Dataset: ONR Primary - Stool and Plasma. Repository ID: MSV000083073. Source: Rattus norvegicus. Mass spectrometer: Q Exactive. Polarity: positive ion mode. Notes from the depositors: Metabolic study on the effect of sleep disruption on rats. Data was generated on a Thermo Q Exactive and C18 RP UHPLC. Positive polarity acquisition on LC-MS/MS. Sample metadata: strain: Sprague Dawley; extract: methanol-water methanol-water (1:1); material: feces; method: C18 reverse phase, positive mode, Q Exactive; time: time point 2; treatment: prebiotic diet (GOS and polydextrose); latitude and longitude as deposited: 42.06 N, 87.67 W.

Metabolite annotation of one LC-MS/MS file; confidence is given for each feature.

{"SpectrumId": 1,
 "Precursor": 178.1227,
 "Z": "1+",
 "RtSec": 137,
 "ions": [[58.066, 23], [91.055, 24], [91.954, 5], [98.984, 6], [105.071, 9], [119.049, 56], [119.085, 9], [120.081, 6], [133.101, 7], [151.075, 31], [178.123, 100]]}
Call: The ion is C11H16NO+.
Candidates for C11H16NO [M]+, with the chance of each: (2-formylphenyl)methyl-trimethylazanium, C[N+](C)(C)Cc1ccccc1C=O 16%; trimethyl(phenacyl)azanium, C[N+](C)(C)CC(=O)c1ccccc1 9%; (3-formylphenyl)methyl-trimethylazanium, C[N+](C)(C)Cc1cccc(C=O)c1 6%; something else 69%
Annotated peaks: 58.066 = C3H8N+; 91.055 = C7H7+ loss of C4H9NO; 105.071 = C8H9+ loss of C3H7NO; 119.049 = C8H7O+ loss of C3H9N; 119.085 = C9H11+ loss of C2H5NO; 120.081 = C8H10N+ loss of C3H6O; 133.101 = C10H13+ loss of CH3NO; 178.123 = C11H16NO+ precursor

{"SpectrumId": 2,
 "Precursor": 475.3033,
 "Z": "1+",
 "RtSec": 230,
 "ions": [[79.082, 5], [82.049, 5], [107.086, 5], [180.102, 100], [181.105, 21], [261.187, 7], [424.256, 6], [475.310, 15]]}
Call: No confident match or formula.

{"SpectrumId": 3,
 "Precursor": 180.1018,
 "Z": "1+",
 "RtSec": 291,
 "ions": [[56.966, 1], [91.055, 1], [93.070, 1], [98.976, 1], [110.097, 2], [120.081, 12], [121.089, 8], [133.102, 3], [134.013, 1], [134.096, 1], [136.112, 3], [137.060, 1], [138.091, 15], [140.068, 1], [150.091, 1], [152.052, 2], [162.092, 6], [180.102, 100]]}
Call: The ion is C10H14NO2+.
Annotated peaks: 91.055 = C7H7+ loss of C3H7NO2; 93.070 = C7H9+ loss of C3H5NO2; 110.097 = C7H12N+ loss of C3H2O2; 120.081 = C8H10N+ loss of C2H4O2; 121.089 = C8H11N+•; 134.096 = C9H12N+ loss of CH2O2; 136.112 = C9H14N+ loss of CO2; 137.060 = C8H9O2+ loss of C2H5N; 138.091 = C8H12NO+ loss of C2H2O; 162.092 = C10H12NO+ loss of H2O; 180.102 = C10H14NO2+ precursor

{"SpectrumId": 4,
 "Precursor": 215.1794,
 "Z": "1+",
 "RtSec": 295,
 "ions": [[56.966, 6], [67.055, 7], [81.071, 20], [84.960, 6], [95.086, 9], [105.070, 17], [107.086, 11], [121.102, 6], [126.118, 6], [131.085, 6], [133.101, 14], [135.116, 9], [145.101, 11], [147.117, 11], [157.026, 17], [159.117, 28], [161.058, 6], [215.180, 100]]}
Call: The ion is C16H23+.
Annotated peaks: 67.055 = C5H7+; 81.071 = C6H9+; 95.086 = C7H11+; 105.070 = C8H9+; 107.086 = C8H11+; 121.102 = C9H13+ loss of C7H10; 131.085 = C10H11+ loss of C6H12; 133.101 = C10H13+ loss of C6H10; 135.116 = C10H15+ loss of C6H8; 145.101 = C11H13+ loss of C5H10; 147.117 = C11H15+ loss of C5H8; 159.117 = C12H15+ loss of C4H8; 215.180 = C16H23+ precursor

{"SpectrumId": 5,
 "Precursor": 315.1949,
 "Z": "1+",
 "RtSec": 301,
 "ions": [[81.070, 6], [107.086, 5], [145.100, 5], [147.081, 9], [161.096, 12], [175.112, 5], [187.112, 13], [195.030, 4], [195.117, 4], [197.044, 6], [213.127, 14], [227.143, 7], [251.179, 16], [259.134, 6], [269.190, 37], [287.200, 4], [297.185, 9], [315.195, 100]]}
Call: The ion is C20H27O3+. Likely class: Prenol lipids.
Annotated peaks: 81.070 = C6H9+; 107.086 = C8H11+; 147.081 = C10H11O+; 161.096 = C11H13O+; 175.112 = C12H15O+; 187.112 = C13H15O+; 195.117 = C15H15+; 213.127 = C15H17O+; 227.143 = C16H19O+ loss of C4H8O2; 251.179 = C19H23+ loss of CH2O2 + H2O; 259.134 = C16H19O3+ loss of C4H8; 269.190 = C19H25O+ loss of CH2O2; 287.200 = C19H27O2+ loss of CO; 297.185 = C20H25O2+ loss of H2O; 315.195 = C20H27O3+ precursor

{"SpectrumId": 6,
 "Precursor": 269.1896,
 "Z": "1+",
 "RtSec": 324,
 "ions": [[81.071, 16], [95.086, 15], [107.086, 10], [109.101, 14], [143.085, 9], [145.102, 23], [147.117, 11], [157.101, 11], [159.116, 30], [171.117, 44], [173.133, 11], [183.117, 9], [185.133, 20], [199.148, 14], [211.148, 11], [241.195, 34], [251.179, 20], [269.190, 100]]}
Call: The ion is C19H25O+.
Annotated peaks: 81.071 = C6H9+; 95.086 = C7H11+; 107.086 = C8H11+; 109.101 = C8H13+; 143.085 = C11H11+; 145.102 = C11H13+; 147.117 = C11H15+; 157.101 = C12H13+; 159.116 = C12H15+; 171.117 = C13H15+ loss of C6H10O; 173.133 = C13H17+ loss of C6H8O; 183.117 = C14H15+ loss of C5H10O; 185.133 = C14H17+ loss of C5H8O; 199.148 = C15H19+ loss of C4H6O; 211.148 = C16H19+ loss of C3H6O; 241.195 = C18H25+ loss of CO; 251.179 = C19H23+ loss of H2O; 269.190 = C19H25O+ precursor

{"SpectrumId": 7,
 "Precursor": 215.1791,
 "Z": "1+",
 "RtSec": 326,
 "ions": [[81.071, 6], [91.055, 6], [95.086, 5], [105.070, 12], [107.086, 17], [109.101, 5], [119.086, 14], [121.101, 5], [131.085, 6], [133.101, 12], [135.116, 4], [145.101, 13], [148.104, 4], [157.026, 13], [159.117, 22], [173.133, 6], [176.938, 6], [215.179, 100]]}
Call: The ion is C16H23+.
Annotated peaks: 81.071 = C6H9+; 91.055 = C7H7+; 95.086 = C7H11+; 105.070 = C8H9+; 107.086 = C8H11+; 109.101 = C8H13+; 119.086 = C9H11+ loss of C7H12; 121.101 = C9H13+ loss of C7H10; 131.085 = C10H11+ loss of C6H12; 133.101 = C10H13+ loss of C6H10; 135.116 = C10H15+ loss of C6H8; 145.101 = C11H13+ loss of C5H10; 159.117 = C12H15+ loss of C4H8; 173.133 = C13H17+ loss of C3H6; 215.179 = C16H23+ precursor

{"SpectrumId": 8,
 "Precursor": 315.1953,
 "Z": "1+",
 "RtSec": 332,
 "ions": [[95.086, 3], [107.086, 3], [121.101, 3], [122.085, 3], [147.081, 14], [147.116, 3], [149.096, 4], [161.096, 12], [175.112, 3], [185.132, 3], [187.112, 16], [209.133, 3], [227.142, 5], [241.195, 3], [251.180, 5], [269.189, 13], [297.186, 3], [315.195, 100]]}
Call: The ion is C20H27O3+. Likely class: Prenol lipids.
Annotated peaks: 95.086 = C7H11+; 107.086 = C8H11+; 121.101 = C9H13+; 147.081 = C10H11O+; 147.116 = C11H15+; 149.096 = C10H13O+; 161.096 = C11H13O+; 175.112 = C12H15O+; 185.132 = C14H17+; 187.112 = C13H15O+; 209.133 = C16H17+; 241.195 = C18H25+ loss of C2H2O3; 251.180 = C19H23+ loss of CH2O2 + H2O; 269.189 = C19H25O+ loss of CH2O2; 297.186 = C20H25O2+ loss of H2O; 315.195 = C20H27O3+ precursor

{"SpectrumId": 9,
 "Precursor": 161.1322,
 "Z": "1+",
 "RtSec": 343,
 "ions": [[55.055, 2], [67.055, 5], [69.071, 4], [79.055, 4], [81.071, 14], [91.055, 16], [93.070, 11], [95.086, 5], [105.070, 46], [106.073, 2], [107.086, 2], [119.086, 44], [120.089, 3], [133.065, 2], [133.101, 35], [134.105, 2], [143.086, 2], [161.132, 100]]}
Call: The ion is C12H17+.
Annotated peaks: 67.055 = C5H7+ loss of C7H10; 69.071 = C5H9+ loss of C7H8; 79.055 = C6H7+ loss of C6H10; 81.071 = C6H9+ loss of C6H8; 91.055 = C7H7+ loss of C5H10; 93.070 = C7H9+ loss of C5H8; 95.086 = C7H11+ loss of C5H6; 105.070 = C8H9+ loss of C4H8; 119.086 = C9H11+ loss of C3H6; 133.101 = C10H13+ loss of C2H4; 161.132 = C12H17+ precursor

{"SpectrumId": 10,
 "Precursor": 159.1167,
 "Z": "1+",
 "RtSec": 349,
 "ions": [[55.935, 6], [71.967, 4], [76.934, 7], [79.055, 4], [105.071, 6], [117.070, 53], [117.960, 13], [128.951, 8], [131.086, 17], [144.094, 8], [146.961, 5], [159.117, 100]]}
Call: The ion is C12H15+.
Annotated peaks: 79.055 = C6H7+ loss of C6H8; 105.071 = C8H9+ loss of C4H6; 117.070 = C9H9+ loss of C3H6; 131.086 = C10H11+ loss of C2H4; 144.094 = C11H12+•; 159.117 = C12H15+ precursor

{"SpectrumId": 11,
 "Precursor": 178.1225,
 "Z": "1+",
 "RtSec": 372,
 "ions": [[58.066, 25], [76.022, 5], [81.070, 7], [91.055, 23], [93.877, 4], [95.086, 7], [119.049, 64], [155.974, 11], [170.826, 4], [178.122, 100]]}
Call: The ion is C11H16NO+.
Candidates for C11H16NO [M]+, with the chance of each: (3-formylphenyl)methyl-trimethylazanium, C[N+](C)(C)Cc1cccc(C=O)c1 34%; (2-formylphenyl)methyl-trimethylazanium, C[N+](C)(C)Cc1ccccc1C=O 27%; trimethyl(phenacyl)azanium, C[N+](C)(C)CC(=O)c1ccccc1 16%; (4-formylphenyl)methyl-trimethylazanium, C[N+](C)(C)Cc1ccc(C=O)cc1 4%; something else 19%
Annotated peaks: 58.066 = C3H8N+; 81.070 = C6H9+ loss of C5H7NO; 91.055 = C7H7+ loss of C4H9NO; 95.086 = C7H11+ loss of C4H5NO; 119.049 = C8H7O+ loss of C3H9N; 178.122 = C11H16NO+ precursor

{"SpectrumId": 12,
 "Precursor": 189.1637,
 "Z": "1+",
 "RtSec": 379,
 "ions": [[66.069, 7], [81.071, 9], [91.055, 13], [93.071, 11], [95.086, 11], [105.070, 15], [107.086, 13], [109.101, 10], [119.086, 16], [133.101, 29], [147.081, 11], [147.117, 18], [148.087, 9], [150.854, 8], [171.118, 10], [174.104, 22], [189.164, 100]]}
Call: The ion is C14H21+.
Annotated peaks: 81.071 = C6H9+; 91.055 = C7H7+ loss of C7H14; 93.071 = C7H9+ loss of C7H12; 95.086 = C7H11+ loss of C7H10; 105.070 = C8H9+ loss of C6H12; 107.086 = C8H11+ loss of C6H10; 109.101 = C8H13+ loss of C6H8; 119.086 = C9H11+ loss of C5H10; 133.101 = C10H13+ loss of C4H8; 147.117 = C11H15+ loss of C3H6; 189.164 = C14H21+ precursor

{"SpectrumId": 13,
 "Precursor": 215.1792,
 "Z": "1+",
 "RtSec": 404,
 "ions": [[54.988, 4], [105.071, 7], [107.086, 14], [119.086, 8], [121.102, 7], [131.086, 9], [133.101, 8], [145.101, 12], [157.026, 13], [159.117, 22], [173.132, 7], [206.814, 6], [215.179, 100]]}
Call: The ion is C16H23+.
Annotated peaks: 105.071 = C8H9+; 107.086 = C8H11+; 119.086 = C9H11+ loss of C7H12; 121.102 = C9H13+ loss of C7H10; 131.086 = C10H11+ loss of C6H12; 133.101 = C10H13+ loss of C6H10; 145.101 = C11H13+ loss of C5H10; 159.117 = C12H15+ loss of C4H8; 173.132 = C13H17+ loss of C3H6; 215.179 = C16H23+ precursor

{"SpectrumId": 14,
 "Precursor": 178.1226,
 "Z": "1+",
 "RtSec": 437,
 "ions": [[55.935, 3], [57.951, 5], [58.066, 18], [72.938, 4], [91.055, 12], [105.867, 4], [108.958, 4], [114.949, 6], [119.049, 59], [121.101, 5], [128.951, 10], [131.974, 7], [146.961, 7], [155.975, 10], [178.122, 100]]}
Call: The ion is C11H16NO+.
Candidates for C11H16NO [M]+, with the chance of each: (2-formylphenyl)methyl-trimethylazanium, C[N+](C)(C)Cc1ccccc1C=O 28%; trimethyl(phenacyl)azanium, C[N+](C)(C)CC(=O)c1ccccc1 17%; (3-formylphenyl)methyl-trimethylazanium, C[N+](C)(C)Cc1cccc(C=O)c1 11%; (4-formylphenyl)methyl-trimethylazanium, C[N+](C)(C)Cc1ccc(C=O)cc1 7%; something else 37%
Annotated peaks: 58.066 = C3H8N+; 91.055 = C7H7+ loss of C4H9NO; 119.049 = C8H7O+ loss of C3H9N; 121.101 = C9H13+ loss of C2H3NO; 178.122 = C11H16NO+ precursor

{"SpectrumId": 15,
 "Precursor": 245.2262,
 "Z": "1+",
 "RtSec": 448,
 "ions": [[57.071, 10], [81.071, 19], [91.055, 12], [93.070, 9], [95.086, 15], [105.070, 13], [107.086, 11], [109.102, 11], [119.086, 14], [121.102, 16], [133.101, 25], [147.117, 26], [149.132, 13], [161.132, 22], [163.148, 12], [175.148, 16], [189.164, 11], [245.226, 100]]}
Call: The ion is C18H29+.
Annotated peaks: 57.071 = C4H9+; 81.071 = C6H9+; 91.055 = C7H7+; 93.070 = C7H9+; 95.086 = C7H11+; 105.070 = C8H9+; 107.086 = C8H11+; 109.102 = C8H13+; 119.086 = C9H11+; 121.102 = C9H13+; 133.101 = C10H13+; 147.117 = C11H15+ loss of C7H14; 149.132 = C11H17+ loss of C7H12; 161.132 = C12H17+ loss of C6H12; 163.148 = C12H19+ loss of C6H10; 175.148 = C13H19+ loss of C5H10; 189.164 = C14H21+ loss of C4H8; 245.226 = C18H29+ precursor

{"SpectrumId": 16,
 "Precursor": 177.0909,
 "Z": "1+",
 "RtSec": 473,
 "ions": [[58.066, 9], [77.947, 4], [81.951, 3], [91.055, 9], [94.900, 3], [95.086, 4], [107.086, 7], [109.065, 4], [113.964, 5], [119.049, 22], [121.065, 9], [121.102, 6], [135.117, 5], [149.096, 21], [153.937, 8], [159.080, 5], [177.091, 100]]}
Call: The ion is C11H13O2+.
Annotated peaks: 91.055 = C7H7+ loss of C4H6O2; 95.086 = C7H11+ loss of C4H2O2; 107.086 = C8H11+ loss of C3H2O2; 109.065 = C7H9O+ loss of C4H4O; 119.049 = C8H7O+ loss of C3H6O; 121.065 = C8H9O+ loss of C3H4O; 121.102 = C9H13+ loss of C2O2; 149.096 = C10H13O+ loss of CO; 159.080 = C11H11O+ loss of H2O; 177.091 = C11H13O2+ precursor

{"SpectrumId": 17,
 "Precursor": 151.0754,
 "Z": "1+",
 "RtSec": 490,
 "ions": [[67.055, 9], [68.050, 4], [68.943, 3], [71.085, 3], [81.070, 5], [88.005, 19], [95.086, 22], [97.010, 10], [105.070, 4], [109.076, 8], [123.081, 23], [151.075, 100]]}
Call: The ion is C9H11O2+.
Annotated peaks: 67.055 = C5H7+ loss of C4H4O2; 81.070 = C6H9+ loss of C3H2O2; 95.086 = C7H11+ loss of C2O2; 105.070 = C8H9+ loss of CH2O2; 123.081 = C8H11O+ loss of CO; 151.075 = C9H11O2+ precursor

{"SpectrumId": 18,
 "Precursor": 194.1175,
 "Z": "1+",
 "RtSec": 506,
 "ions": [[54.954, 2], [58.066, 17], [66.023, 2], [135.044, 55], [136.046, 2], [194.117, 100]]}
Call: Likely formula C11H15NO2 ([M+H]+, ion C11H16NO2+).
Candidates for C11H15NO2 [M+H]+, with the chance of each: 1,3-Benzodioxolylbutanamine, CCC(N)Cc1ccc2c(c1)OCO2 11%; 3-[[ethyl(methyl)amino]methyl]benzoic acid, CCN(C)Cc1cccc(C(=O)O)c1 4%; CNC(C)Cc1cccc(C(=O)O)c1 (in silico) 3%; something else 82%
Annotated peaks: 58.066 = C3H8N+; 135.044 = C8H7O2+ loss of C3H9N; 194.117 = C11H16NO2+ precursor

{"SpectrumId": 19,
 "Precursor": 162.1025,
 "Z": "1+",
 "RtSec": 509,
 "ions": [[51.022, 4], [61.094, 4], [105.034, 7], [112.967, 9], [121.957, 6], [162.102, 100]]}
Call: No annotation.

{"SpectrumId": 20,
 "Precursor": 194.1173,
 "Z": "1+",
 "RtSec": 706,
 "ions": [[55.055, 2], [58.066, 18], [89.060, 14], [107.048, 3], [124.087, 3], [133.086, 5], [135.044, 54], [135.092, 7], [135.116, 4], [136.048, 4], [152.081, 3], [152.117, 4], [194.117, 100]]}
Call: The ion is C11H16NO2+.
Candidates for C11H16NO2 [M]+, with the chance of each: (4-carboxyphenyl)methyl-trimethylazanium, C[N+](C)(C)Cc1ccc(C(=O)O)cc1 41%; something else 59%
Annotated peaks: 58.066 = C3H8N+; 107.048 = C7H7O+ loss of C4H9NO; 135.044 = C8H7O2+ loss of C3H9N; 135.116 = C10H15+ loss of CHNO2; 194.117 = C11H16NO2+ precursor

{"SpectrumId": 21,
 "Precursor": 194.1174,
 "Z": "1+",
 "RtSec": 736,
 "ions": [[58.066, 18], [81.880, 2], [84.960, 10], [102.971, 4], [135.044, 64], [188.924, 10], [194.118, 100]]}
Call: The ion is C11H16NO2+.
Candidates for C11H16NO2 [M]+, with the chance of each: (4-carboxyphenyl)methyl-trimethylazanium, C[N+](C)(C)Cc1ccc(C(=O)O)cc1 41%; (3-carboxyphenyl)methyl-trimethylazanium, C[N+](C)(C)Cc1cccc(C(=O)O)c1 5%; something else 54%
Annotated peaks: 58.066 = C3H8N+; 135.044 = C8H7O2+ loss of C3H9N; 194.118 = C11H16NO2+ precursor
